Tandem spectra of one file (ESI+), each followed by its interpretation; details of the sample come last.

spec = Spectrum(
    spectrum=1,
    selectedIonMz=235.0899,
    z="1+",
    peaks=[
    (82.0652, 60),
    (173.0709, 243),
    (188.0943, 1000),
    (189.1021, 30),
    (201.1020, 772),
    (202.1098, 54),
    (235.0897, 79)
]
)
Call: Ion formula probably C12H15N2OS+. Confidence 0.83. Observed at 273 s.
Fragment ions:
  m/z 235.0897 C12H15N2OS+ (precursor)
  m/z 201.1020 C12H13N2O+ (loss of H2S)
  m/z 188.0943 C11H12N2O+•
  m/z 173.0709 C10H9N2O+ (loss of C2H6S)
  m/z 82.0652 C5H8N+

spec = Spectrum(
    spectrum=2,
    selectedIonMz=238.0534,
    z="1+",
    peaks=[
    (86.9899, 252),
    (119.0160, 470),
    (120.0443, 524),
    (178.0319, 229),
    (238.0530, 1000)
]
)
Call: Likely formula C11H11NO3S ([M+H]+, ion C11H12NO3S+). Class: Carboxylic acids and derivatives. Confidence 1.00. Observed at 278 s.
Chance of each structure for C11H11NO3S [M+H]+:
  COC(=O)C1CSC(c2ccccc2O)=N1 (46%)
  not listed (54%)
Fragment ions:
  m/z 238.0530 C11H12NO3S+ (precursor)
  m/z 178.0319 C9H8NOS+ (loss of C2H4O2)
  m/z 120.0443 C7H6NO+
  m/z 119.0160 C4H7O2S+
  m/z 86.9899 C3H3OS+

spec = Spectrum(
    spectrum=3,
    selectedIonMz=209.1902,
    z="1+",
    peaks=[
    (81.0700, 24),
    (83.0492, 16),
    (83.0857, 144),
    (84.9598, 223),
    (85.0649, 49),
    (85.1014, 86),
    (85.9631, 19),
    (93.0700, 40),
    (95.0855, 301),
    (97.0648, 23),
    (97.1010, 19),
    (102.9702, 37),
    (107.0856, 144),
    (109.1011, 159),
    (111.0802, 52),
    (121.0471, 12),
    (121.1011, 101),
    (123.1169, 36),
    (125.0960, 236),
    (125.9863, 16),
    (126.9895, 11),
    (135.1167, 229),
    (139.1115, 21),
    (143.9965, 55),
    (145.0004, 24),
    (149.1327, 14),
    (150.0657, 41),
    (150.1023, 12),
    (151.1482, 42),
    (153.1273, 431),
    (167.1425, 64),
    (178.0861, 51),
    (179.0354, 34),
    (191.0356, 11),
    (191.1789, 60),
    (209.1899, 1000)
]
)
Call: Composition C14H25O+; not identified further. Confidence 1.00. Observed at 279 s.
Fragment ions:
  m/z 209.1899 C14H25O+ (precursor)
  m/z 191.1789 C14H23+ (loss of H2O)
  m/z 167.1425 C11H19O+ (loss of C3H6)
  m/z 153.1273 C10H17O+ (loss of C4H8)
  m/z 151.1482 C11H19+ (loss of C3H6O)
  m/z 139.1115 C9H15O+ (loss of C5H10)
  m/z 135.1167 C10H15+ (loss of C4H10O)
  m/z 125.0960 C8H13O+ (loss of C6H12)
  m/z 123.1169 C9H15+ (loss of C5H10O)
  m/z 121.1011 C9H13+ (loss of C5H12O)
  m/z 111.0802 C7H11O+ (loss of C7H14)
  m/z 109.1011 C8H13+
  m/z 107.0856 C8H11+
  m/z 97.1010 C7H13+
  m/z 97.0648 C6H9O+
  m/z 95.0855 C7H11+
  m/z 93.0700 C7H9+
  m/z 85.1014 C6H13+
  m/z 85.0649 C5H9O+
  m/z 83.0857 C6H11+
  m/z 81.0700 C6H9+

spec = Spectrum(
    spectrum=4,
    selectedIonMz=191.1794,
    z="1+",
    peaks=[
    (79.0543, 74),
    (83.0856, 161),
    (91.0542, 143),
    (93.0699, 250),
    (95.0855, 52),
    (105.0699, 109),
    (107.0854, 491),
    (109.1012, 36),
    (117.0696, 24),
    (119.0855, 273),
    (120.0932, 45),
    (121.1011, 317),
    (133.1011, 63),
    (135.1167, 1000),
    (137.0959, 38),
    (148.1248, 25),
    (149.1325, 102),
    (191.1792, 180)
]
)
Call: Composition C14H23+; not identified further. Possibly formed in the source. Confidence 1.00. Observed at 285 s.
Fragment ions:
  m/z 191.1792 C14H23+ (precursor)
  m/z 149.1325 C11H17+ (loss of C3H6)
  m/z 135.1167 C10H15+ (loss of C4H8)
  m/z 133.1011 C10H13+ (loss of C4H10)
  m/z 121.1011 C9H13+ (loss of C5H10)
  m/z 119.0855 C9H11+ (loss of C5H12)
  m/z 107.0854 C8H11+ (loss of C6H12)
  m/z 105.0699 C8H9+ (loss of C6H14)
  m/z 95.0855 C7H11+ (loss of C7H12)
  m/z 93.0699 C7H9+ (loss of C7H14)
  m/z 91.0542 C7H7+
  m/z 83.0856 C6H11+
  m/z 79.0543 C6H7+

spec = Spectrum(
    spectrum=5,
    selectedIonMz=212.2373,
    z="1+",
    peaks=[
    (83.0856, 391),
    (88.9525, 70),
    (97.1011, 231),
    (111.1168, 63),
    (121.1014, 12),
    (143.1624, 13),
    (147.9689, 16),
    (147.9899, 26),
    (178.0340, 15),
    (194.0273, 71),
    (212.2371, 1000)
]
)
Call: Composition C14H30N+; not identified further. Confidence 1.00. Observed at 289 s.
Fragment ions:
  m/z 212.2371 C14H30N+ (precursor)
  m/z 111.1168 C8H15+
  m/z 97.1011 C7H13+
  m/z 83.0856 C6H11+

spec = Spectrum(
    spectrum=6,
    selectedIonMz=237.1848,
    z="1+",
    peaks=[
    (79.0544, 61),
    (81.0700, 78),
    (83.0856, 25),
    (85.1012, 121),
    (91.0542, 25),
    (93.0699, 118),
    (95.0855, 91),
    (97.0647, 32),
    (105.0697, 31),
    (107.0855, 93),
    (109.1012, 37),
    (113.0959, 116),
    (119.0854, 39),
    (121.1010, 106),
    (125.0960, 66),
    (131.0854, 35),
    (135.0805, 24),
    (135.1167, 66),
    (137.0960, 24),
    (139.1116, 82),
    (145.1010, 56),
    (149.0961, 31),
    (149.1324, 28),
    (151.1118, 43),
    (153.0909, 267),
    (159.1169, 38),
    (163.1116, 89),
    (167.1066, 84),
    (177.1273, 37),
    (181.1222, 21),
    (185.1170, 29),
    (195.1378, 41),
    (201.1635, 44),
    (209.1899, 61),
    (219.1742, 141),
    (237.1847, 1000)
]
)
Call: Composition C15H25O2+; not identified further. Confidence 1.00. Observed at 290 s.
Fragment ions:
  m/z 237.1847 C15H25O2+ (precursor)
  m/z 219.1742 C15H23O+ (loss of H2O)
  m/z 209.1899 C14H25O+ (loss of CO)
  m/z 201.1635 C15H21+ (loss of 2 H2O)
  m/z 195.1378 C12H19O2+ (loss of C3H6)
  m/z 181.1222 C11H17O2+ (loss of C4H8)
  m/z 177.1273 C12H17O+ (loss of C3H8O)
  m/z 167.1066 C10H15O2+ (loss of C5H10)
  m/z 163.1116 C11H15O+ (loss of C4H10O)
  m/z 159.1169 C12H15+ (loss of C3H10O2)
  m/z 153.0909 C9H13O2+ (loss of C6H12)
  m/z 151.1118 C10H15O+ (loss of C5H10O)
  m/z 149.1324 C11H17+ (loss of C4H8O2)
  m/z 149.0961 C10H13O+ (loss of C5H12O)
  m/z 139.1116 C9H15O+ (loss of C6H10O)
  m/z 137.0960 C9H13O+
  m/z 135.1167 C10H15+
  m/z 135.0805 C9H11O+
  m/z 125.0960 C8H13O+
  m/z 121.1010 C9H13+
  m/z 119.0854 C9H11+
  m/z 113.0959 C7H13O+
  m/z 109.1012 C8H13+
  m/z 107.0855 C8H11+
  m/z 105.0697 C8H9+
  m/z 97.0647 C6H9O+
  m/z 95.0855 C7H11+
  m/z 93.0699 C7H9+
  m/z 91.0542 C7H7+
  m/z 85.1012 C6H13+
  m/z 83.0856 C6H11+
  m/z 81.0700 C6H9+
  m/z 79.0544 C6H7+

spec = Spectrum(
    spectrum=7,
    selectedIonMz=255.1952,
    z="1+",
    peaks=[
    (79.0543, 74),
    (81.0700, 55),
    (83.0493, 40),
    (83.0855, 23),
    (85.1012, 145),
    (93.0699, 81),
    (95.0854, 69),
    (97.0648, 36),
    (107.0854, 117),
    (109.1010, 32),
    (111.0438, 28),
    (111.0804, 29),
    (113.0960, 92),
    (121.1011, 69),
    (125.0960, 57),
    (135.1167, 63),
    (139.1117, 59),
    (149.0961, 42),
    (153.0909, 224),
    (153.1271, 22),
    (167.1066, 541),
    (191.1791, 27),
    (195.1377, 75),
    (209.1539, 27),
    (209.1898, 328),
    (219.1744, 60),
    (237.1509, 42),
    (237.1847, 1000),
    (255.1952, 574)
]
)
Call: Likely formula C15H26O3 ([M+H]+, ion C15H27O3+). Confidence 0.89. Observed at 290 s.
Fragment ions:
  m/z 255.1952 C15H27O3+ (precursor)
  m/z 237.1847 C15H25O2+ (loss of H2O)
  m/z 219.1744 C15H23O+ (loss of 2 H2O)
  m/z 209.1898 C14H25O+ (loss of CH2O2)
  m/z 195.1377 C12H19O2+ (loss of C3H8O)
  m/z 167.1066 C10H15O2+ (loss of C5H12O)
  m/z 153.0909 C9H13O2+
  m/z 139.1117 C9H15O+
  m/z 135.1167 C10H15+
  m/z 125.0960 C8H13O+
  m/z 121.1011 C9H13+
  m/z 113.0960 C7H13O+
  m/z 107.0854 C8H11+
  m/z 95.0854 C7H11+
  m/z 93.0699 C7H9+
  m/z 85.1012 C6H13+
  m/z 83.0493 C5H7O+
  m/z 81.0700 C6H9+
  m/z 79.0543 C6H7+

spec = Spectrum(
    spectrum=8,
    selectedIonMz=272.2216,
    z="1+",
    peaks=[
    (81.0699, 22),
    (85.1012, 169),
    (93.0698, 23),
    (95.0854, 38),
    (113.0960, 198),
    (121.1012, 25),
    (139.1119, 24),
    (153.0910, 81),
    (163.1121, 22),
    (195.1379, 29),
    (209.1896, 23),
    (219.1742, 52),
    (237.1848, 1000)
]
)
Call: Likely formula C15H26O3 ([M+NH4]+, ion C15H30NO3+). Confidence 0.98. Observed at 291 s.
Fragment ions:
  m/z 237.1848 C15H25O2+ (loss of H2O + NH3)
  m/z 219.1742 C15H23O+ (loss of 2 H2O + NH3)
  m/z 113.0960 C7H13O+
  m/z 85.1012 C6H13+

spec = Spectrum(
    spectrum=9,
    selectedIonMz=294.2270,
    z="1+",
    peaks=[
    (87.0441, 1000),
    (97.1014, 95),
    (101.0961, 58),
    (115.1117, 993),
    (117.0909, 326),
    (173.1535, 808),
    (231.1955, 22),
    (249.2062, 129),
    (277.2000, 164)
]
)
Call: Likely formula C14H28O5 ([M+NH4]+, ion C14H32NO5+). Confidence 0.98. Observed at 293 s.
Chance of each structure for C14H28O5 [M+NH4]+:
  2-[2-(2-butoxypropoxy)propoxy]propyl formate, CCCCOC(C)COC(C)COC(C)COC=O (9%)
  CCCCOCC(C)OCC(C)OCC(C)OC=O (in silico) (7%)
  CCCCOCCCOCCCOCCCOC=O (in silico) (3%)
  2-[2-(2-butan-2-yloxypropoxy)propoxy]propyl formate, CCC(C)OC(C)COC(C)COC(C)COC=O (3%)
  not listed (78%)
Fragment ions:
  m/z 277.2000 C14H29O5+ (loss of NH3)
  m/z 249.2062 C13H29O4+ (loss of CH3NO)
  m/z 173.1535 C10H21O2+
  m/z 117.0909 C6H13O2+
  m/z 115.1117 C7H15O+
  m/z 101.0961 C6H13O+
  m/z 97.1014 C7H13+
  m/z 87.0441 C4H7O2+

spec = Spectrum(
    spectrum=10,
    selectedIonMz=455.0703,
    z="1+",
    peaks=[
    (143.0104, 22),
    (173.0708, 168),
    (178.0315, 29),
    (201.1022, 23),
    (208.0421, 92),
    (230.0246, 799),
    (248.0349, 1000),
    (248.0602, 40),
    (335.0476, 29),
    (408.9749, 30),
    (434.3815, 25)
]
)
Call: Likely formula C20H20N2O5S2 ([M+Na]+, ion C20H20N2NaO5S2+). Another ion of the same compound would help confirm this. Confidence 0.92. Observed at 296 s.
Fragment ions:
  m/z 208.0421 C10H10NO2S+
  m/z 173.0708 C10H9N2O+

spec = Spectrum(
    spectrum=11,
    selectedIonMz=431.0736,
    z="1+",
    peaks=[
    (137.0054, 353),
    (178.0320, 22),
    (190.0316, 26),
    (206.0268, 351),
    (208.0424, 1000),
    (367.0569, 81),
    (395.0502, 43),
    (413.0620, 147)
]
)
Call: Likely formula C20H18N2O5S2 ([M+H]+, ion C20H19N2O5S2+). Confidence 0.91. Observed at 305 s.
Fragment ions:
  m/z 413.0620 C20H17N2O4S2+ (loss of H2O)
  m/z 395.0502 C20H15N2O3S2+ (loss of 2 H2O)
  m/z 367.0569 C19H15N2O2S2+ (loss of CH2O2 + H2O)
  m/z 208.0424 C10H10NO2S+
  m/z 206.0268 C10H8NO2S+
  m/z 137.0054 C7H5OS+

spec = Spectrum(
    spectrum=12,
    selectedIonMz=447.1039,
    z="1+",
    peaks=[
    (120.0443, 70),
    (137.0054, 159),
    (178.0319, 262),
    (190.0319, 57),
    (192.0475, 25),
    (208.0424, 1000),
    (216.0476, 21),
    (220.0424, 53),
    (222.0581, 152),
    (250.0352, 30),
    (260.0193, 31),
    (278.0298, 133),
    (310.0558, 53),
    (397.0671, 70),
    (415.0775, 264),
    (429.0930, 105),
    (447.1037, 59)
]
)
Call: Likely formula C21H22N2O5S2 ([M+H]+, ion C21H23N2O5S2+). Confidence 0.99. Observed at 306 s.
Fragment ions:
  m/z 447.1037 C21H23N2O5S2+ (precursor)
  m/z 429.0930 C21H21N2O4S2+ (loss of H2O)
  m/z 415.0775 C20H19N2O4S2+ (loss of CH4O)
  m/z 397.0671 C20H17N2O3S2+ (loss of CH6O2)
  m/z 310.0558 C14H16NO3S2+
  m/z 278.0298 C13H12NO2S2+
  m/z 222.0581 C11H12NO2S+
  m/z 220.0424 C11H10NO2S+
  m/z 208.0424 C10H10NO2S+
  m/z 190.0319 C10H8NOS+
  m/z 178.0319 C9H8NOS+
  m/z 137.0054 C7H5OS+
  m/z 120.0443 C7H6NO+

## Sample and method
Organism or sample type: Pseudomonas
Acquired on: Q Exactive
Fraction: 7
Data set: Fractions Pseudomonas
